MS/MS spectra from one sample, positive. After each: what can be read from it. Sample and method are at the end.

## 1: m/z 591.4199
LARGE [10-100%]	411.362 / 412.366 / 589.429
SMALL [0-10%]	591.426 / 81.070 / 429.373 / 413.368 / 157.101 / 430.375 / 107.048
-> Likely formula C35H58O7 ([M+H]+, ion C35H59O7+). Confidence 0.94. Retention time: 876 s.
Fragment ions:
- 591.426 C35H59O7+ (precursor)
- 429.373 C29H49O2+
- 411.362 C29H47O+
- 81.070 C6H9+
Chance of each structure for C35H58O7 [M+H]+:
- CCC(CCC(C)C1CCC2C3C(=O)C=C4CC(OC5OC(CO)C(O)C(O)C5O)CCC4(C)C3CCC12C)C(C)C 0.47
- something else 0.53

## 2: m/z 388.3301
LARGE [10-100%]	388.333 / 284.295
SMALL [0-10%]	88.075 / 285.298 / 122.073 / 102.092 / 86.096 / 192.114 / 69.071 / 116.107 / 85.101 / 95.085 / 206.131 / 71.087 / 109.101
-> Likely formula C23H46ClNO ([M+H]+, ion C23H47ClNO+). Likely class: Fatty Acyls. Confidence 0.98. Retention time: 1086 s.
Fragment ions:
- 388.333 C23H47ClNO+ (precursor)
- 284.295 C18H38NO+
- 206.131 C10H21ClNO+
- 192.114 C9H19ClNO+
- 122.073 C5H13ClN+
- 116.107 C6H14NO+
- 102.092 C5H12NO+
- 95.085 C7H11+
- 88.075 C4H10NO+
- 86.096 C5H12N+
- 85.101 C6H13+
- 69.071 C5H9+
Chance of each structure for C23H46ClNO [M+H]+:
- CCCCCCCCCCCCCCCCCC(=O)NCCCCCCl (in silico) 0.22
- something else 0.78

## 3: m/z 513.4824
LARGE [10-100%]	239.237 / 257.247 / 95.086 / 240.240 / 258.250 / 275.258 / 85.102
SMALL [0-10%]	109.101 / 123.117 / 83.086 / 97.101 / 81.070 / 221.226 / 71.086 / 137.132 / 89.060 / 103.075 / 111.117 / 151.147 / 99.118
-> Ion formula C32H65O4+; adduct and structure open. Confidence 1.00. Retention time: 947 s.
Fragment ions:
- 275.258 C16H35O3+
- 257.247 C16H33O2+
- 239.237 C16H31O+
- 221.226 C16H29+
- 137.132 C10H17+
- 123.117 C9H15+
- 109.101 C8H13+
- 97.101 C7H13+
- 95.086 C7H11+
- 85.102 C6H13+
- 83.086 C6H11+
- 81.070 C6H9+
- 71.086 C5H11+

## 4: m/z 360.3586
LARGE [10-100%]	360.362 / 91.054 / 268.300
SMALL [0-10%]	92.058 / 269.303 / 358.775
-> [M]+ of C25H46N: Cetalkonium, CCCCCCCCCCCCCCCC[N+](C)(C)Cc1ccccc1, or an isomer much like it. Likely class: Benzene and substituted derivatives. Confidence 0.95. Retention time: 883 s.
Fragment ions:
- 360.362 C25H46N+ (precursor)
- 268.300 C18H38N+ (loss of C7H8)
- 91.054 C7H7+
Chance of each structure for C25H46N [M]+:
- Cetalkonium, CCCCCCCCCCCCCCCC[N+](C)(C)Cc1ccccc1 0.95
- something else 0.05

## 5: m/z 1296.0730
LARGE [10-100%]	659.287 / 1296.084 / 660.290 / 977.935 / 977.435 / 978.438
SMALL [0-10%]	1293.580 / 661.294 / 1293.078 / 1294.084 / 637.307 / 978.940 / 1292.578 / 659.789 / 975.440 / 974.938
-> Not annotated. Retention time: 948 s.

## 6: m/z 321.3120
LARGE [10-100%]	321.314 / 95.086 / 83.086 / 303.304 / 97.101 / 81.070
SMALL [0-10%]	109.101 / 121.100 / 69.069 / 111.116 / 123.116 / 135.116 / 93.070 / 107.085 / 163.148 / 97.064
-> Ion formula C22H41O+; adduct and structure open. Likely class: Fatty Acyls. Confidence 1.00. Retention time: 1069 s.
Fragment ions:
- 321.314 C22H41O+ (precursor)
- 303.304 C22H39+ (loss of H2O)
- 163.148 C12H19+
- 135.116 C10H15+
- 123.116 C9H15+
- 121.100 C9H13+
- 111.116 C8H15+
- 109.101 C8H13+
- 107.085 C8H11+
- 97.101 C7H13+
- 97.064 C6H9O+
- 95.086 C7H11+
- 93.070 C7H9+
- 83.086 C6H11+
- 81.070 C6H9+
- 69.069 C5H9+

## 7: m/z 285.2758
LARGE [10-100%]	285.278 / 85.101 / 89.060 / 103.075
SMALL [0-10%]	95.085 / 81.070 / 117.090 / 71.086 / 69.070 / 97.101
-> Ion formula C18H37O2+; adduct and structure open. Likely class: Fatty Acyls. Confidence 1.00. Retention time: 1033 s.
Fragment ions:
- 285.278 C18H37O2+ (precursor)
- 117.090 C6H13O2+
- 103.075 C5H11O2+
- 97.101 C7H13+
- 95.085 C7H11+
- 85.101 C6H13+
- 81.070 C6H9+
- 71.086 C5H11+
- 69.070 C5H9+

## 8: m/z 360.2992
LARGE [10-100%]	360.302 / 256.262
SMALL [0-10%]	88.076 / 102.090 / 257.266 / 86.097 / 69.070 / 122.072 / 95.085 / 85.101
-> Likely formula C21H42ClNO ([M+H]+, ion C21H43ClNO+). Likely class: Fatty Acyls. Confidence 0.97. Retention time: 1008 s.
Fragment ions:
- 360.302 C21H43ClNO+ (precursor)
- 256.262 C16H34NO+
- 102.090 C5H12NO+
- 95.085 C7H11+
- 88.076 C4H10NO+
- 85.101 C6H13+
- 69.070 C5H9+
Chance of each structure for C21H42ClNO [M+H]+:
- CCCCCCCCCCCCCCCC(=O)NCCCCCCl (in silico) 0.22
- something else 0.78

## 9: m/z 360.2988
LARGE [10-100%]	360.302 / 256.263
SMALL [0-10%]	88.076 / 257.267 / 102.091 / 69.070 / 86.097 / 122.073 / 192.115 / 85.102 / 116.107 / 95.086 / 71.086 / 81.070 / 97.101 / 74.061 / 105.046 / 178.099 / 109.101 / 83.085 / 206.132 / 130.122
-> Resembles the [M+H]+ spectrum of amylamine-C16:0 (CCCCCCCCCCCCCCCC(=O)NCCCCC, m/z 326.3417); the precursor differs by +Cl -H. Ion C21H43ClNO+, neutral C21H42ClNO. Reads as a chlorinated form. The link is tentative. Retention time: 1010 s.
Fragment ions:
- 360.302 C21H43ClNO+ (precursor)
- 256.263 C16H34NO+
- 192.115 C9H19ClNO+
- 178.099 C8H17ClNO+
- 130.122 C7H16NO+
- 122.073 C5H13ClN+
- 116.107 C6H14NO+
- 109.101 C8H13+
- 105.046 C5H10Cl+
- 102.091 C5H12NO+
- 97.101 C7H13+
- 95.086 C7H11+
- 88.076 C4H10NO+
- 86.097 C5H12N+
- 85.102 C6H13+
- 83.085 C6H11+
- 81.070 C6H9+
- 74.061 C3H8NO+
- 71.086 C5H11+
- 69.070 C5H9+

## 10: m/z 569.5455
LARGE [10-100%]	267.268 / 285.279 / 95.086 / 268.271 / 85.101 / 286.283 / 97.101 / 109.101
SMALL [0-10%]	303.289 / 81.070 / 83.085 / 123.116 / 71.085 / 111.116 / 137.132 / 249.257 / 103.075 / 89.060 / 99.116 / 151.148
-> Ion formula C36H73O4+; adduct and structure open. Confidence 1.00. Retention time: 1035 s.
Fragment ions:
- 303.289 C18H39O3+
- 285.279 C18H37O2+
- 267.268 C18H35O+
- 249.257 C18H33+
- 137.132 C10H17+
- 123.116 C9H15+
- 111.116 C8H15+
- 109.101 C8H13+
- 103.075 C5H11O2+
- 97.101 C7H13+
- 95.086 C7H11+
- 85.101 C6H13+
- 83.085 C6H11+
- 81.070 C6H9+
- 71.085 C5H11+

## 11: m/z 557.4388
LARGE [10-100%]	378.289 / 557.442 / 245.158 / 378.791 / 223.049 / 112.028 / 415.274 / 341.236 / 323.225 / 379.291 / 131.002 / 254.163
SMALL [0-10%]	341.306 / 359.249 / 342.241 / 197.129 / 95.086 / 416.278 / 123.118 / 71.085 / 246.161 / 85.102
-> Unknown. Retention time: 975 s.

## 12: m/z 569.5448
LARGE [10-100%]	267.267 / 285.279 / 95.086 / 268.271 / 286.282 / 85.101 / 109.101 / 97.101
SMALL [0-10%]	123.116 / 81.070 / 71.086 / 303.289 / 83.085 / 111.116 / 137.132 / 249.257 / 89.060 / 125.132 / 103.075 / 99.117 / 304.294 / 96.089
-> Ion formula C36H73O4+; adduct and structure open. Confidence 1.00. Retention time: 1036 s.
Fragment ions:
- 303.289 C18H39O3+
- 285.279 C18H37O2+
- 267.267 C18H35O+
- 249.257 C18H33+
- 137.132 C10H17+
- 123.116 C9H15+
- 111.116 C8H15+
- 109.101 C8H13+
- 97.101 C7H13+
- 95.086 C7H11+
- 85.101 C6H13+
- 83.085 C6H11+
- 81.070 C6H9+
- 71.086 C5H11+

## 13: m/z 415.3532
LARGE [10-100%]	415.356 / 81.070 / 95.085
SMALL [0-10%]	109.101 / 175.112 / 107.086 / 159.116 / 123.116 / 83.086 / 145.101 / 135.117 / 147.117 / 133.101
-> Ion formula C28H47O2+; adduct and structure open. Confidence 1.00. Retention time: 1046 s.
Fragment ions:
- 415.356 C28H47O2+ (precursor)
- 175.112 C12H15O+
- 159.116 C12H15+
- 147.117 C11H15+
- 145.101 C11H13+
- 135.117 C10H15+
- 133.101 C10H13+
- 123.116 C9H15+
- 109.101 C8H13+
- 107.086 C8H11+
- 95.085 C7H11+
- 83.086 C6H11+
- 81.070 C6H9+

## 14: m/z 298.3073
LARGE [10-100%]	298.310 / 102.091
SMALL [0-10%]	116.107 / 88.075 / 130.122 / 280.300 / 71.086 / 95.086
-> Likely formula C19H39NO ([M+H]+, ion C19H40NO+). Likely class: Fatty Acyls. Confidence 0.99. Retention time: 994 s.
Fragment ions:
- 298.310 C19H40NO+ (precursor)
- 280.300 C19H38N+ (loss of H2O)
- 130.122 C7H16NO+
- 116.107 C6H14NO+
- 102.091 C5H12NO+
- 95.086 C7H11+
- 88.075 C4H10NO+
- 71.086 C5H11+

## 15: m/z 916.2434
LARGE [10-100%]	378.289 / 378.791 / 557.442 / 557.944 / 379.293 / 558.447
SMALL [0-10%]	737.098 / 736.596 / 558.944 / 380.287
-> Unknown. Retention time: 975 s.

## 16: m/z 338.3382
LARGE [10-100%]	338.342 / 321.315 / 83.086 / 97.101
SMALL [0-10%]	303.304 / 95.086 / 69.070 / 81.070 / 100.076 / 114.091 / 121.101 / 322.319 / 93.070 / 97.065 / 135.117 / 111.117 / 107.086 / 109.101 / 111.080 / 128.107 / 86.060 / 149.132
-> Ion formula C22H44NO+; adduct and structure open. Likely class: Fatty Acyls. Confidence 1.00. Retention time: 1065 s.
Fragment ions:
- 338.342 C22H44NO+ (precursor)
- 321.315 C22H41O+ (loss of NH3)
- 303.304 C22H39+ (loss of H2O + NH3)
- 149.132 C11H17+
- 135.117 C10H15+
- 128.107 C7H14NO+
- 121.101 C9H13+
- 114.091 C6H12NO+
- 111.117 C8H15+
- 111.080 C7H11O+
- 109.101 C8H13+
- 107.086 C8H11+
- 100.076 C5H10NO+
- 97.101 C7H13+
- 97.065 C6H9O+
- 95.086 C7H11+
- 93.070 C7H9+
- 86.060 C4H8NO+
- 83.086 C6H11+
- 81.070 C6H9+
- 69.070 C5H9+

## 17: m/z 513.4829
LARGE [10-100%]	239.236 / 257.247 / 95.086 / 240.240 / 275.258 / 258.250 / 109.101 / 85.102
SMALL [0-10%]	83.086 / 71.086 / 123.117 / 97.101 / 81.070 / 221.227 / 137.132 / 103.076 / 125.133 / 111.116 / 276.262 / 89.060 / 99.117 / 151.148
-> Ion formula C32H65O4+; adduct and structure open. Likely class: Fatty Acyls. Confidence 1.00. Retention time: 948 s.
Fragment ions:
- 275.258 C16H35O3+
- 257.247 C16H33O2+
- 239.236 C16H31O+
- 221.227 C16H29+
- 137.132 C10H17+
- 123.117 C9H15+
- 109.101 C8H13+
- 97.101 C7H13+
- 95.086 C7H11+
- 85.102 C6H13+
- 83.086 C6H11+
- 81.070 C6H9+
- 71.086 C5H11+

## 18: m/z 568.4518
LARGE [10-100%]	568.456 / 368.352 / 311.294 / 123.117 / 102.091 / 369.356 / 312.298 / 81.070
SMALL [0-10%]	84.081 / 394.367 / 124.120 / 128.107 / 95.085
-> Likely formula C33H61NO6 ([M+H]+, ion C33H62NO6+). Likely class: Fatty Acyls. Confidence 0.97. Retention time: 915 s.
Fragment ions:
- 568.456 C33H62NO6+ (precursor)
- 394.367 C25H48NO2+
- 368.352 C23H46NO2+
- 311.294 C20H39O2+
- 123.117 C9H15+
- 102.091 C5H12NO+
- 84.081 C5H10N+
- 81.070 C6H9+
Chance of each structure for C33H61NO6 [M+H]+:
- CCCCCCCCCCCCCCCCCC(=O)OCCN1C(C)(C)CC(OC(=O)CCC(=O)O)CC1(C)C (in silico) 0.22
- something else 0.78

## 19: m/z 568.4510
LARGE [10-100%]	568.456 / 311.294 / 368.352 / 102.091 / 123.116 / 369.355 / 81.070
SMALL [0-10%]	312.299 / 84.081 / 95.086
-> Likely formula C33H61NO6 ([M+H]+, ion C33H62NO6+). Confidence 0.97. Retention time: 914 s.
Fragment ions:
- 568.456 C33H62NO6+ (precursor)
- 368.352 C23H46NO2+
- 311.294 C20H39O2+
- 123.116 C9H15+
- 102.091 C5H12NO+
- 95.086 C7H11+
- 84.081 C5H10N+
- 81.070 C6H9+
Chance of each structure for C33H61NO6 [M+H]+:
- CCCCCCCCCCCCCCCCCC(=O)OCCN1C(C)(C)CC(OC(=O)CCC(=O)O)CC1(C)C (in silico) 0.22
- something else 0.78

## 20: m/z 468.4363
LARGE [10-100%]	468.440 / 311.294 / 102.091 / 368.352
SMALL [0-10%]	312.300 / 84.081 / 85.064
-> Likely formula C29H57NO3 ([M+H]+, ion C29H58NO3+). Confidence 0.93. Retention time: 901 s.
Fragment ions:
- 468.440 C29H58NO3+ (precursor)
- 368.352 C23H46NO2+
- 311.294 C20H39O2+
- 102.091 C5H12NO+
- 85.064 C5H9O+
- 84.081 C5H10N+
Chance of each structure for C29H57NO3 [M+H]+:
- CCCCCCCCCCCCCCCCCC(=O)OCCN1C(C)(C)CC(O)CC1(C)C 0.60
- something else 0.40

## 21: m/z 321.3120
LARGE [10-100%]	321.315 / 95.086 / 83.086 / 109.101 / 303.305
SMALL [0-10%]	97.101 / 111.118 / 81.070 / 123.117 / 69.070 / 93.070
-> Ion formula C22H41O+; adduct and structure open. Likely class: Fatty Acyls. Confidence 1.00. Retention time: 1066 s.
Fragment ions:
- 321.315 C22H41O+ (precursor)
- 303.305 C22H39+ (loss of H2O)
- 123.117 C9H15+
- 109.101 C8H13+
- 97.101 C7H13+
- 95.086 C7H11+
- 93.070 C7H9+
- 83.086 C6H11+
- 81.070 C6H9+
- 69.070 C5H9+

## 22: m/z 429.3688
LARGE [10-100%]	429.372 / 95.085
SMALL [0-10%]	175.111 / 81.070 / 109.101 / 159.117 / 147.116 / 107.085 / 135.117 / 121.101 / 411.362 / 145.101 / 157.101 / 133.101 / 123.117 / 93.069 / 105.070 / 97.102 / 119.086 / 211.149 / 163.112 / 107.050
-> Likely formula C29H48O2 ([M+H]+, ion C29H49O2+). Confidence 0.84. Retention time: 1081 s.
Fragment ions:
- 429.372 C29H49O2+ (precursor)
- 411.362 C29H47O+ (loss of H2O)
- 211.149 C16H19+
- 175.111 C12H15O+
- 163.112 C11H15O+
- 159.117 C12H15+
- 157.101 C12H13+
- 147.116 C11H15+
- 145.101 C11H13+
- 135.117 C10H15+
- 133.101 C10H13+
- 123.117 C9H15+
- 121.101 C9H13+
- 119.086 C9H11+
- 109.101 C8H13+
- 107.085 C8H11+
- 107.050 C7H7O+
- 105.070 C8H9+
- 97.102 C7H13+
- 95.085 C7H11+
- 93.069 C7H9+
- 81.070 C6H9+
Chance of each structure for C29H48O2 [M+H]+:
- CCC(CCC(C)C1CCC2C3C(=O)C=C4CC(O)CCC4(C)C3CCC12C)C(C)C 0.23
- 6alpha-hydroxystigmast-4-en-3-one, CCC(CCC(C)C1CCC2C3CC(O)C4=CC(=O)CCC4(C)C3CCC12C)C(C)C 0.10
- CCC(CCC(C)C1CCC2C3C(C=O)=C4CC(O)CCC4(C)C3CCC12C)C(C)C 0.05
- something else 0.62

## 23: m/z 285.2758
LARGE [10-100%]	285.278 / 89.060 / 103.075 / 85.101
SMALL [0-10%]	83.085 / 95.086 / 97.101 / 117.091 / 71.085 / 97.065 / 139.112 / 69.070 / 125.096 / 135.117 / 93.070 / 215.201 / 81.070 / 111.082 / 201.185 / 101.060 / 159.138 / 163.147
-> Ion formula C18H37O2+; adduct and structure open. Confidence 1.00. Retention time: 1035 s.
Fragment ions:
- 285.278 C18H37O2+ (precursor)
- 215.201 C13H27O2+ (loss of C5H10)
- 201.185 C12H25O2+ (loss of C6H12)
- 159.138 C9H19O2+
- 139.112 C9H15O+
- 135.117 C10H15+
- 125.096 C8H13O+
- 117.091 C6H13O2+
- 103.075 C5H11O2+
- 101.060 C5H9O2+
- 97.101 C7H13+
- 97.065 C6H9O+
- 95.086 C7H11+
- 93.070 C7H9+
- 85.101 C6H13+
- 83.085 C6H11+
- 81.070 C6H9+
- 71.085 C5H11+
- 69.070 C5H9+

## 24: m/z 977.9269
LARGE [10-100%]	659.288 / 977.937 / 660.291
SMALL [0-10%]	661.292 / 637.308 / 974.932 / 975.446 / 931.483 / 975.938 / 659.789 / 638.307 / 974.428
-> No confident match or formula. Retention time: 950 s.

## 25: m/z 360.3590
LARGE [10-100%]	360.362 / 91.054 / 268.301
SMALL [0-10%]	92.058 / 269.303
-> [M]+ of C25H46N: Cetalkonium, CCCCCCCCCCCCCCCC[N+](C)(C)Cc1ccccc1, or an isomer much like it. Likely class: Benzene and substituted derivatives. Confidence 0.95. Retention time: 884 s.
Fragment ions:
- 360.362 C25H46N+ (precursor)
- 268.301 C18H38N+ (loss of C7H8)
- 91.054 C7H7+
Chance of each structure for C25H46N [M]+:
- Cetalkonium, CCCCCCCCCCCCCCCC[N+](C)(C)Cc1ccccc1 0.95
- something else 0.05

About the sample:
MS platform: impact
Extract: ethyl acetate
Run type: medium control
Medium: LB
Time: 48 h
Treatment: untreated control
Title: Burkholderia trimethoprim LB
